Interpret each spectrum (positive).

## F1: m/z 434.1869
57.0338(15) = C3H5O+
61.0287(23) = C2H5O2+
73.0284(10) = C3H5O2+
75.0441(21) = C3H7O2+
85.0284(63) = C4H5O2+
91.0390(89) = C3H7O3+
93.0547(89) = C3H9O3+
97.0284(31) = C5H5O2+
127.0390(35) = C6H7O3+
145.0496(66) = C6H9O4+
163.0601(100) = C6H11O5+
255.1078(17) = C9H19O8+
Assignment: Likely formula C15H28O13 ([M+NH4]+, ion C15H32NO13+). (p = 0.99). Retention 1.0 min.
Ranked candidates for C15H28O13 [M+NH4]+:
OCC(O)COC1OC(COC2OC(CO)C(O)C(O)C2O)C(O)C(O)C1O (9%)
OCC1OC(OCC(O)COC2OC(CO)C(O)C(O)C2O)C(O)C(O)C1O (5%)
2-(D-glucopyranosyloxy)-3-hydroxypropyl D-galactopyranoside, OCC(COC1OC(CO)C(O)C(O)C1O)OC1OC(CO)C(O)C(O)C1O (4%)
not listed (82%)

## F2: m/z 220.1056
117.0423(38) = C5H6N2Na+
133.0373(100) = C5H6N2NaO+ (C4H9NO lost)
146.0690(66) = C6H9N3Na+ (C3H6O2 lost)
160.0847(14) = C7H11N3Na+ (C2H4O2 lost)
161.0925(43)
176.1160(22) = C8H15N3Na+ (CO2 lost)
220.1058(54) = C9H15N3NaO2+ (precursor)
Assignment: Likely formula C9H15N3O2 ([M+Na]+, ion C9H15N3NaO2+). (p = 0.99). Retention 0.9 min.
Ranked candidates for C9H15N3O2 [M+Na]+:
Hercynine, C[N+](C)(C)C(Cc1cnc[nH]1)C(=O)[O-] (35%)
2-[ethyl(methyl)amino]-3-(1H-imidazol-5-yl)propanoic acid, CCN(C)C(Cc1cnc[nH]1)C(=O)O (10%)
not listed (55%)

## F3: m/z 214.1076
74.0236(15) = C2H4NO2+
80.0495(22) = C5H6N+
81.0698(7)
88.0393(4) = C3H6NO2+
95.0856(16) = C7H11+
112.0391(7) = C5H6NO2+
122.0964(58) = C8H12N+ (C2H4O4 lost)
123.0803(8) = C8H11O+ (C2H5NO3 lost)
126.0551(15) = C6H8NO2+ (C4H8O2 lost)
149.9404(24)
150.0913(22) = C9H12NO+ (CH2O2 + H2O lost)
154.0861(12) = C8H12NO2+ (*C1C(C(=C)C)CNC1C(=O)O)
168.1019(100) = C9H14NO2+ (CH2O2 lost)
196.0969(9) = C10H14NO3+ (H2O lost)
214.1073(94) = C10H16NO4+ (precursor)
Assignment: [M+H]+ of kainic acid (C10H15NO4); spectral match. C=C(C)C1CNC(C(=O)O)C1CC(=O)O. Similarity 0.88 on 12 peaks. Retention 3.7 min.

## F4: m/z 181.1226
69.0699(1) = C5H9+
79.0542(2) = C6H7+
81.0699(3) = C6H9+
93.0699(4) = C7H9+ (C4H8O2 lost)
95.0855(5) = C7H11+ (C4H6O2 lost)
97.0648(1) = C6H9O+ (C5H8O lost)
107.0855(10) = C8H11+ (C3H6O2 lost)
109.1012(1) = C8H13+ (C3H4O2 lost)
111.9683(4)
116.9719(4)
119.0856(1) = C9H11+ (C2H6O2 lost)
121.0647(1) = C8H9O+ (C3H8O lost)
121.1012(7) = C9H13+ (C2H4O2 lost)
123.0805(2) = C8H11O+ (C3H6O lost)
125.0598(1) = C7H9O2+ (C4H8 lost)
129.9789(3)
135.1168(19) = C10H15+ (CH2O2 lost)
139.0754(4) = C8H11O2+ (C3H6 lost)
139.9881(1)
145.1012(4) = C11H13+ (2 H2O lost)
153.1274(1) = C10H17O+ (CO lost)
157.9740(1)
163.1118(18) = C11H15O+ (H2O lost)
181.1223(100) = C11H17O2+ (precursor)
Assignment: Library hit: Dihydroactinidiolide; C11H16O2; [M+H]+; CC1(C)CCCC2(C)OC(=O)C=C12. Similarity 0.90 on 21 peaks. Retention 1.5 min.

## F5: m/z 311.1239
84.0444(50) = C4H6NO+
119.0492(11) = C8H7O+
123.0441(21) = C7H7O2+
130.0501(12) = C5H8NO3+
136.0757(87) = C8H10NO+ tyrosine immonium
147.0441(14) = C9H7O2+
165.0547(100) = C9H9O3+ (*C(Cc1ccc(O)cc1)C(=O)O)
182.0812(83) = C9H12NO3+
202.0862(18) = C12H12NO2+
248.0921(10) = C13H14NO4+ (CH5NO2 lost)
294.0968(12) = C14H16NO6+ (NH3 lost)
311.1239(11) = C14H19N2O6+ (precursor)
Assignment: Glutamyltyrosine, C14H18N2O6, [M+H]+, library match (level 2). SMILES NC(CCC(O)=NC(Cc1ccc(O)cc1)C(=O)O)C(=O)O A positional isomer or stereoisomer could give the same spectrum. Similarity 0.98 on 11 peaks. Retention 4.0 min.

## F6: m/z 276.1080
84.0444(5) = C4H6NO+
96.0444(5) = C5H6NO+
98.0600(10) = C5H8NO+
126.0549(23) = C6H8NO2+
138.0550(100) = C7H8NO2+
144.0656(28) = C6H10NO3+
168.0655(23) = C8H10NO3+
186.0759(12) = C8H12NO4+ (C3H6O3 lost)
Assignment: Composition C11H18NO7+; not identified further. Class: Organooxygen compounds. (p = 1.00). Retention 3.0 min.

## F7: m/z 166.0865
102.0220(6)
103.0542(4) = C8H7+ (CH5NO2 lost)
120.0325(9)
120.0808(100) = C8H10N+ (CH2O2 lost)
124.0871(5)
142.9670(16)
166.0863(6) = C9H12NO2+ (precursor)
Assignment: Composition C9H12NO2+; not identified further. (p = 1.00). Retention 3.4 min.

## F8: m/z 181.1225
59.0494(1) = C3H7O+
79.0542(1) = C6H7+
81.0699(2) = C6H9+
93.0699(4) = C7H9+ (C4H8O2 lost)
95.0856(5) = C7H11+ (C4H6O2 lost)
107.0855(9) = C8H11+ (C3H6O2 lost)
109.1012(1) = C8H13+ (C3H4O2 lost)
111.9683(3)
116.9720(4)
119.0856(1) = C9H11+ (C2H6O2 lost)
121.0648(1) = C8H9O+ (C3H8O lost)
121.1012(6) = C9H13+ (C2H4O2 lost)
123.0805(2) = C8H11O+ (C3H6O lost)
125.0599(2) = C7H9O2+ (C4H8 lost)
129.9789(3)
135.1169(19) = C10H15+ (CH2O2 lost)
137.1326(1) = C10H17+ (CO2 lost)
139.0754(4) = C8H11O2+ (C3H6 lost)
145.1013(4) = C11H13+ (2 H2O lost)
153.1277(1) = C10H17O+ (CO lost)
157.9736(1)
163.1118(16) = C11H15O+ (H2O lost)
181.1223(100) = C11H17O2+ (precursor)
Assignment: [M+H]+, C11H16O2, CC1(C)CCCC2(C)OC(=O)C=C12, Dihydroactinidiolide [level 2]. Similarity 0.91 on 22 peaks. Retention 0.4 min.

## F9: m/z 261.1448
84.0444(36) = C4H6NO+
86.0964(100) = C5H12N+
130.0499(16) = C5H8NO3+
132.1019(59) = C6H14NO2+
198.1125(17) = C10H16NO3+ (CH5NO2 lost)
244.1179(13) = C11H18NO5+ (NH3 lost)
261.1444(13) = C11H21N2O5+ (precursor)
Assignment: Putatively gamma-Glutamylleucine (C11H20N2O5, [M+H]+): CC(C)CC(NC(=O)CCC(N)C(=O)O)C(=O)O Regioisomers cannot be ruled out by MS2. Retention 4.8 min.

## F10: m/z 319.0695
55.0183(6) = C3H3O+
57.0339(55) = C3H5O+
58.0396(5)
65.0357(4)
75.0441(64) = C3H7O2+
81.0335(10) = C5H5O+
85.0286(9) = C4H5O2+
89.9208(4)
93.0547(100) = C3H9O3+
99.0442(5) = C5H7O2+
109.0285(36) = C6H5O2+
110.0364(4)
127.0390(43) = C6H7O3+
139.1263(5)
191.0008(34) = C6H7O5S+
209.0121(6) = C6H9O6S+
272.8545(7)
273.9160(4)
307.2987(4)
Assignment: Likely formula C9H18O10S ([M+H]+, ion C9H19O10S+). (p = 0.97). Retention 1.1 min.
Ranked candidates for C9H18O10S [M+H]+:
O=S(=O)(O)CC1OC(OCC(O)CO)C(O)C(O)C1O (48%)
O=S(=O)(O)CC1OC(OC(CO)CO)C(O)C(O)C1O (12%)
not listed (40%)

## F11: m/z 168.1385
69.0700(2) = C5H9+ (C5H9NO lost)
84.9597(2)
85.9454(1)
105.9630(10)
110.0965(24) = C7H12N+ (C3H6O lost)
116.9662(1)
126.9720(2)
140.9514(1)
144.9657(2)
144.9826(3)
150.0915(2)
168.1384(100) = C10H18NO+ (precursor)
Assignment: Composition C10H18NO+; not identified further. (p = 0.94). Retention 2.8 min.

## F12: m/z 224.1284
58.0654(13) = C3H8N+
60.0810(9) = C3H10N+
79.0543(13) = C6H7+
91.0542(2) = C7H7+
93.0699(36) = C7H9+
113.9637(9)
121.0648(27) = C8H9O+
131.9743(6)
141.9585(6)
153.1023(4)
155.9747(7)
159.9696(8)
165.0547(54) = C9H9O3+ (C3H9N lost)
177.9565(5)
182.9025(10)
200.9726(5)
224.1282(100) = C12H18NO3+ (precursor)
Assignment: Composition C12H18NO3+; not identified further. (p = 1.00). Retention 1.5 min.

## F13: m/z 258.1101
86.0965(6) = C5H12N+
104.1070(100) = C5H14NO+
124.9999(12) = C2H6O4P+
184.0733(9) = C5H15NO4P+ (C3H6O2 lost)
258.1102(20) = C8H21NO6P+ (precursor)
Assignment: Neutral formula C8H20NO6P ([M+H]+); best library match Glycero-3-phosphocholine, SMILES C[N+](C)(C)CCOP(=O)([O-])OCC(O)CO. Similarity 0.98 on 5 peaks. Retention 1.0 min.

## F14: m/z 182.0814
91.0542(10) = C7H7+ (C2H5NO3 lost)
112.9665(5)
119.0491(24) = C8H7O+ (CH5NO2 lost)
123.0440(34) = C7H7O2+ (C2H5NO lost)
136.0010(5)
136.0757(100) = C8H10NO+ (CH2O2 lost)
136.1202(6)
147.0440(18) = C9H7O2+ (H2O + NH3 lost)
164.1149(5)
165.0546(37) = C9H9O3+ (NH3 lost)
182.0810(4) = C9H12NO3+ (precursor)
Assignment: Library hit: Tyrosine; C9H11NO3; [M+H]+; NC(Cc1ccc(O)cc1)C(=O)O. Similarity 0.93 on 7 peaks. Retention 1.7 min.

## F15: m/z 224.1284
58.0654(10) = C3H8N+
60.0810(4) = C3H10N+
79.0542(11) = C6H7+
88.0757(4) = C4H10NO+
91.0542(2) = C7H7+
93.0699(32) = C7H9+
113.9637(10)
121.0648(20) = C8H9O+
131.9744(5)
141.9587(5)
142.0863(7) = C7H12NO2+ (C5H6O lost)
153.1022(4)
155.9750(9)
156.9827(2)
159.9690(9)
165.0546(47) = C9H9O3+ (C3H9N lost)
177.9565(8)
182.9024(7)
200.9725(5)
224.1281(100) = C12H18NO3+ (precursor)
Assignment: Composition C12H18NO3+; not identified further. (p = 1.00). Retention 1.1 min.

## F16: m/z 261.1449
72.0808(93) = C4H10N+
84.0443(72) = C4H6NO+
116.0706(7) = C5H10NO2+
118.0862(100) = C5H12NO2+
144.0656(42) = C6H10NO3+
184.0968(14) = C9H14NO3+ (C2H7NO2 lost)
198.1123(15) = C10H16NO3+ (CH5NO2 lost)
244.1180(15) = C11H18NO5+ (NH3 lost)
261.1441(19) = C11H21N2O5+ (precursor)
Assignment: Likely formula C11H20N2O5 ([M+H]+, ion C11H21N2O5+). Class: Carboxylic acids and derivatives. (p = 0.98). Retention 4.3 min.
Ranked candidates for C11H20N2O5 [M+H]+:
COC(=O)C(N)CCC(=O)NC(C(=O)O)C(C)C (in silico) (12%)
not listed (88%)

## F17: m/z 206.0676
50.9957(1)
62.9406(1)
72.9334(1)
120.0556(2) = C6H6N3+ (C2H2N2O2 lost)
138.0662(1) = C6H8N3O+ (C2N2O lost)
145.0508(2) = C7H5N4+ (CH3NO2 lost)
161.0459(7) = C7H5N4O+ (CH3NO lost)
163.0613(10) = C7H7N4O+ (HNCO lost)
164.0563(1) = C6H6N5O+ (C2H2O lost)
178.0723(3) = C7H8N5O+ (CO lost)
179.8544(1)
181.1204(1)
182.9647(3)
188.0565(6) = C8H6N5O+ (H2O lost)
189.0402(1) = C8H5N4O2+ (NH3 lost)
206.0673(100) = C8H8N5O2+ (precursor)
Assignment: Likely formula C8H7N5O2 ([M+H]+, ion C8H8N5O2+). (p = 0.94). Retention 4.4 min.
Ranked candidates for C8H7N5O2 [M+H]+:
6-acetyl-2-amino-3H-pteridin-4-one, CC(=O)c1cnc2nc(N)[nH]c(=O)c2n1 (28%)
7-acetyl-2-amino-3H-pteridin-4-one, CC(=O)c1cnc2c(=O)[nH]c(N)nc2n1 (11%)
fpreQ1, NC1=NC(=O)C2=C(CNC=O)C=NC2=N1 (11%)
not listed (50%)

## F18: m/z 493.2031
84.0443(6) = C4H6NO+
96.0443(4) = C5H6NO+
98.0599(5) = C5H8NO+
126.0549(26) = C6H8NO2+
138.0550(100) = C7H8NO2+
144.0656(23) = C6H10NO3+
168.0655(41) = C8H10NO3+
186.0761(40) = C8H12NO4+
204.0867(49) = C8H14NO5+
Assignment: Likely formula C20H32N2O12 ([M+H]+, ion C20H33N2O12+). Class: Organooxygen compounds. (p = 0.93). Retention 4.6 min.

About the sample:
Listed for the study as a whole: Synechococcus, environmental samples
MS platform: Q Exactive
Preparation in this study: Positive mode LC-MS/MS on a Q Exactive; marine dissolved organic matter and algal extracts.
This injection: method: positive mode MS/MS, Q Exactive
Data set: DOM Interlab-LCMS 2021 - lab22
